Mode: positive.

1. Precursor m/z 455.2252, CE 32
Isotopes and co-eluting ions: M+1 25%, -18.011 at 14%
strong (>30%): 110.0714 [C5H8N3+] 156.0769 [C6H10N3O2+] 455.2245 [C19H31N6O7+ (precursor)]
medium (5-30%): 86.0964 [C5H12N+] 159.0758 [C6H11N2O3+] 187.0716 [C7H11N2O4+] 269.1602
Annotation?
Likely formula C19H30N6O7 ([M+H]+, ion C19H31N6O7+). Class: Polypeptides. RT 386 s.
Structure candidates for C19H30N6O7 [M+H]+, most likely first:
  0.12 CCC(C)C(NC(=O)CNC(=O)C(N)CCC(=O)O)C(=O)NC(Cc1cnc[nH]1)C(=O)O (in silico)
  0.04 CC(C)CC(NC(=O)CNC(=O)C(N)CCC(=O)O)C(=O)NC(Cc1cnc[nH]1)C(=O)O (in silico)
  0.84 not listed

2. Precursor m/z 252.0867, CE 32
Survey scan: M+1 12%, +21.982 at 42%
strong (>30%): 145.0284 [C9H5O2+ loss of C3H9NO3] 177.0548 [C10H9O3+ loss of C2H5NO2]
medium (5-30%): 70.0654 [C4H8N+ loss of C8H6O5] 72.0806 [C4H10N+ loss of C8H4O5] 86.0961 88.0392 [C3H6NO2+ loss of C9H8O3] 127.0871 175.1178 187.1072 207.9816
Annotation?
Likely formula C12H13NO5 ([M+H]+, ion C12H14NO5+). RT 385 s.
Structure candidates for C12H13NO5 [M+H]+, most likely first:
  0.21 N-feruloylglycine, COc1cc(C=CC(=O)NCC(=O)O)ccc1O
  0.03 COc1cc(C=CC(=O)O)ccc1OC(=O)CN (in silico)
  0.76 not listed

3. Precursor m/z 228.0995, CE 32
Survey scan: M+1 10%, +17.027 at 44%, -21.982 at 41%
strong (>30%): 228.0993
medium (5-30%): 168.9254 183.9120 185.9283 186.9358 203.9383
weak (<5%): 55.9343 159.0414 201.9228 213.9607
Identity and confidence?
No confident match or formula. RT 402 s.

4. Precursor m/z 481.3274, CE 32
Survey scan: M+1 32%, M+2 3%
strong (>30%): 436.3060 [C25H42NO5+ loss of CH3NO] 481.3276 [C26H45N2O6+ (precursor)]
medium (5-30%): 352.2483 [C20H34NO4+ loss of C6H11NO2]
weak (<5%): 84.0809 [C5H10N+] 86.0965 [C5H12N+] 222.1496 [C13H20NO2+] 306.2059 [C18H28NO3+ loss of C8H17NO3] 334.2380 [C20H32NO3+ loss of C6H13NO3] 418.2962 [C25H40NO4+ loss of CH5NO2] 437.3311
Annotation?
Ion formula probably C26H45N2O6+. RT 400 s.

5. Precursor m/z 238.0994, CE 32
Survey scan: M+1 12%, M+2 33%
strong (>30%): 125.0154 [C7H6Cl+ chlorobenzyl] 179.0624 [C11H12Cl+ loss of C2H5NO] 207.0573 [C12H12ClO+ loss of CH5N] 220.0890 [C13H15ClN+ loss of H2O] 238.0998 [C13H17ClNO+ (precursor)]
medium (5-30%): 152.0264 [C8H7ClN+ loss of C5H10O] 163.0309 [C10H8Cl+ loss of C3H9NO] 189.0468 [C12H10Cl+ loss of CH7NO] 224.0645
weak (<5%): 67.0543 [C5H7+ loss of C8H10ClNO]
What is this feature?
Best structure, with high confidence: Ketamine, CNC1(c2ccccc2Cl)CCCCC1=O (C13H16ClNO, [M+H]+). Class: Benzene and substituted derivatives. RT 388 s.
Structure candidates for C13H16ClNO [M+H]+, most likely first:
  0.95 Ketamine, CNC1(c2ccccc2Cl)CCCCC1=O
  0.05 not listed

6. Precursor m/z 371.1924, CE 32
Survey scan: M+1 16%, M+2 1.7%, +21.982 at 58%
strong (>30%): 84.0445 [C4H6NO+] 86.0965 [C5H12N+] 129.0661 [C5H9N2O2+] 132.1022 [C6H14NO2+] 212.1030 [C9H14N3O3+ loss of C7H13NO3] 240.0979 [C10H14N3O4+ loss of C6H13NO2] 243.1340 [C11H19N2O4+ loss of C5H8N2O2]
medium (5-30%): 195.0764 [C9H11N2O3+ loss of C7H16N2O3] 197.1289 [C10H17N2O2+ loss of C6H10N2O4] 223.0723 [C10H11N2O4+ loss of C6H16N2O2]
Best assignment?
Likely formula C16H26N4O6 ([M+H]+, ion C16H27N4O6+). RT 395 s.
Structure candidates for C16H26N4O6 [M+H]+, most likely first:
  0.09 CC(C)CC(NC(=O)C(CCC(N)=O)NC(=O)C1CCC(=O)N1)C(=O)O (in silico)
  0.03 CCC(C)C(NC(=O)C(CCC(N)=O)NC(=O)C1CCC(=O)N1)C(=O)O (in silico)
  0.88 not listed

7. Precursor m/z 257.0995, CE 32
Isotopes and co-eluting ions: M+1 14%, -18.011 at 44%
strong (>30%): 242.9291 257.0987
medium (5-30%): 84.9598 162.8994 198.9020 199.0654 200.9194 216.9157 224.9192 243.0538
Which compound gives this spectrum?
Unassigned. RT 385 s.

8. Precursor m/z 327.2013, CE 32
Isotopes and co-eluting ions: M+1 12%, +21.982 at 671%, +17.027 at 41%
strong (>30%): 89.0598 [C4H9O2+] 133.0861 [C6H13O3+ loss of C8H18O5]
medium (5-30%): 177.1121 [C8H17O4+ loss of C6H14O4] 327.2030 [C14H31O8+ (precursor)]
Best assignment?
Composition C14H31O8+; not identified further. Class: Organooxygen compounds. RT 387 s.

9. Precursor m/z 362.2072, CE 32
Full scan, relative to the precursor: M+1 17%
strong (>30%): 120.0809 [C8H10N+] 249.1235 [C13H17N2O3+ loss of C6H11NO]
medium (5-30%): 86.0965 [C5H12N+] 130.0500 [C5H8NO3+] 243.1342 [C11H19N2O4+ loss of C8H9N] 362.2074 [C19H28N3O4+ (precursor)]
Which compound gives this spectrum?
Ion formula probably C19H28N3O4+. RT 407 s.

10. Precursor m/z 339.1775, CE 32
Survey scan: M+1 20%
strong (>30%): 321.1673 [C16H26NaO5+ loss of H2O] 339.1778 [C16H28NaO6+ (precursor)]
weak (<5%): 277.1411 [C14H22NaO4+ loss of C2H6O2] 285.1481 303.1552
What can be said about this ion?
Composition C16H28NaO6+; not identified further. RT 410 s.
Structure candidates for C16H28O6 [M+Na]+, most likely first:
  0.20 CC(O)CCCC(O)C=CC1C(O)CC(O)C1CCC(=O)O
  0.09 2,3,4,5-tetranor-thromboxane B1, CCCCCC(O)C=CC1OC(O)CC(O)C1CCC(=O)O
  0.71 not listed

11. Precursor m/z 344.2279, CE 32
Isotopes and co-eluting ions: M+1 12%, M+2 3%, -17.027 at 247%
strong (>30%): 89.0598 [C4H9O2+] 133.0861 [C6H13O3+] 327.2015 [C14H31O8+ loss of NH3]
medium (5-30%): 177.1122 [C8H17O4+ loss of C6H17NO4]
weak (<5%): 201.1251 221.1399 239.1495 283.1761 [C12H27O7+ loss of C2H7NO]
Which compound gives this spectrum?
Best structure, with high confidence: heptaethylene glycol, OCCOCCOCCOCCOCCOCCOCCO (C14H30O8, [M+NH4]+). Class: Organooxygen compounds. RT 388 s.
Structure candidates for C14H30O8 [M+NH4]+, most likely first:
  0.96 heptaethylene glycol, OCCOCCOCCOCCOCCOCCOCCO
  0.04 not listed

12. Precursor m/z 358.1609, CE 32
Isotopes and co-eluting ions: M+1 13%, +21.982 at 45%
strong (>30%): 86.0966 [C5H12N+] 132.1022 [C6H14NO2+]
medium (5-30%): 84.0449 [C4H6NO+] 88.0393 [C3H6NO2+] 181.0607 [C8H9N2O3+ loss of C7H15NO4] 199.0726 201.1242 [C9H17N2O3+ loss of C6H7NO4] 227.0670 [C9H11N2O5+ loss of C6H13NO2] 247.1288 [C10H19N2O5+ loss of C5H5NO2] 294.1476
What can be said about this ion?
Likely formula C15H23N3O7 ([M+H]+, ion C15H24N3O7+). RT 391 s.
Structure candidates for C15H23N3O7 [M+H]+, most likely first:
  0.14 CCC(C)C(NC(=O)C(CC(=O)O)NC(=O)C1CCC(=O)N1)C(=O)O (in silico)
  0.86 not listed

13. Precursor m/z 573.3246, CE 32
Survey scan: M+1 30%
strong (>30%): 72.0809 [C4H10N+] 86.0964 [C5H12N+] 110.0717 [C5H8N3+] 133.0609 [C4H9N2O3+] 215.1399 [C10H19N2O3+] 232.1298 [C9H18N3O4+] 243.1340 [C11H19N2O4+] 342.2021 [C16H28N3O5+]
medium (5-30%): 197.1290 [C10H17N2O2+] 324.1885 [C11H26N5O6+]
What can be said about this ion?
Likely formula C25H44N6O9 ([M+H]+, ion C25H45N6O9+). Class: Carboxylic acids and derivatives. RT 387 s.
Structure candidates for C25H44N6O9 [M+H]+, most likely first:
  0.15 CC(C)CC(NC(=O)C(N)CCC(=O)O)C(=O)NC(C(=O)NC(C(=O)NC(CC(N)=O)C(=O)O)C(C)C)C(C)C (in silico)
  0.85 not listed

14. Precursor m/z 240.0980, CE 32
strong (>30%): 84.0445 [C4H6NO+ loss of C6H8N2O3] 129.0661 [C5H9N2O2+ loss of C5H5NO2]
medium (5-30%): 195.0768 [C9H11N2O3+ loss of CH3NO] 212.1030 [C9H14N3O3+ loss of CO] 223.0730
weak (<5%): 101.0700 167.0819 [C8H11N2O2+ loss of C2H3NO2]
Annotation?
Composition C10H14N3O4+; not identified further. Class: Carboxylic acids and derivatives. RT 394 s.

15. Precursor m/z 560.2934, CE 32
strong (>30%): 72.0808 [C4H10N+] 84.0445 [C4H6NO+] 84.0806 [C5H10N+] 86.0965 [C5H12N+] 110.0716 [C5H8N3+] 129.1023 [C6H13N2O+] 136.0760 [C8H10NO+]
medium (5-30%): 74.0599 [C3H8NO+] 119.0811 [C4H11N2O2+] 259.0929 [C10H15N2O6+]
Identity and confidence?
Likely formula C24H41N5O10 ([M+H]+, ion C24H42N5O10+). RT 389 s.

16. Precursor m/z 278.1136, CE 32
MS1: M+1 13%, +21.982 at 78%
strong (>30%): 157.0610 [C6H9N2O3+ loss of C7H7NO]
medium (5-30%): 85.0761 [C4H9N2+ loss of C9H7NO4] 129.0654 [C5H9N2O2+ loss of C8H7NO2] 131.0818 [C5H11N2O2+ loss of C8H5NO2] 159.0765 [C6H11N2O3+ loss of C7H5NO] 232.1074 [C12H14N3O2+ loss of CH2O2] 260.1033 [C13H14N3O3+ loss of H2O] 278.1121 [C13H16N3O4+ (precursor)]
weak (<5%): 102.0546
Annotation?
Likely formula C13H15N3O4 ([M+H]+, ion C13H16N3O4+). Class: Carboxylic acids and derivatives. RT 388 s.
Structure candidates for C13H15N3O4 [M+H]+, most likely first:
  0.21 O=C(O)CN1CCN(C(=O)Nc2ccccc2)CC1=O (in silico)
  0.79 not listed

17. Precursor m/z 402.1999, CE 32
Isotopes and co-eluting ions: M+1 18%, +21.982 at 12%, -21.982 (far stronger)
strong (>30%): 402.1998 [C19H29N3NaO5+ (precursor)]
medium (5-30%): 142.0473 [C4H9NNaO3+] 198.0527 [C10H9NNaO2+] 283.1419 [C15H20N2NaO2+ loss of C4H9NO3] 301.1516 [C15H22N2NaO3+ loss of C4H7NO2] 340.2003 [C18H27N3NaO2+ loss of CH2O3] 384.1919
weak (<5%): 124.0372 [C4H7NNaO2+] 188.0679 [C9H11NNaO2+] 358.1758
What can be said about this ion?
Likely formula C19H29N3O5 ([M+Na]+, ion C19H29N3NaO5+). Class: Polypeptides. RT 407 s.
Structure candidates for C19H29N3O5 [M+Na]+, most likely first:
  0.07 Leu-Phe-Thr, CC(C)CC(N)C(=O)NC(Cc1ccccc1)C(=O)NC(C(=O)O)C(C)O
  0.04 Ile-Phe-Thr, CCC(C)C(N)C(=O)NC(Cc1ccccc1)C(=O)NC(C(=O)O)C(C)O
  0.89 not listed

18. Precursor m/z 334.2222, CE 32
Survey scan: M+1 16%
strong (>30%): 215.1279 [C11H19O4+ loss of C5H13NO2] 334.2228 [C16H32NO6+ (precursor)]
medium (5-30%): 97.1007 [C7H13+] 120.0811 [C8H10N+] 125.0976
Identity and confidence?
Formula only (level 4): ion C16H32NO6+; adduct uncertain. RT 395 s.

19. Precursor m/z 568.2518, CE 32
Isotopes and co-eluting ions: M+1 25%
strong (>30%): 70.0653 [C4H8N+] 110.0715 [C5H8N3+] 207.1242 [C10H15N4O+] 213.0984 [C8H13N4O3+] 235.1188 [C11H15N4O2+] 310.1511 [C13H20N5O4+] 568.2519 [C27H34N7O7+ (precursor)]
medium (5-30%): 120.0810 [C8H10N+] 223.0822 292.1403
Best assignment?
Likely formula C27H33N7O7 ([M+H]+, ion C27H34N7O7+). Class: Polypeptides. RT 396 s.
Structure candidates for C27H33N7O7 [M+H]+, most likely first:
  0.22 O=C(O)CNC(=O)C(Cc1cnc[nH]1)NC(=O)C1CCCN1C(=O)C(Cc1ccccc1)NC(=O)C1CCC(=O)N1 (in silico)
  0.78 not listed

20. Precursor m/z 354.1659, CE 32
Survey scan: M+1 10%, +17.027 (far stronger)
strong (>30%): 84.0444 [C4H6NO+] 86.0963 [C5H12N+] 132.1018 [C6H14NO2+] 197.1287 [C10H17N2O2+ loss of C6H7NO4] 243.1341 [C11H19N2O4+ loss of C5H5NO2] 354.1681 [C16H24N3O6+ (precursor)]
medium (5-30%): 110.0704 [C5H8N3+] 151.0755 [C9H11O2+] 294.1800 308.1602 [C15H22N3O4+ loss of CH2O2]
Which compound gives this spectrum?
Composition C16H24N3O6+; not identified further. RT 396 s.

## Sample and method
Acquired on: Thermo Q Exactive HF-X Orbitrap
Run type: pooled QC
Run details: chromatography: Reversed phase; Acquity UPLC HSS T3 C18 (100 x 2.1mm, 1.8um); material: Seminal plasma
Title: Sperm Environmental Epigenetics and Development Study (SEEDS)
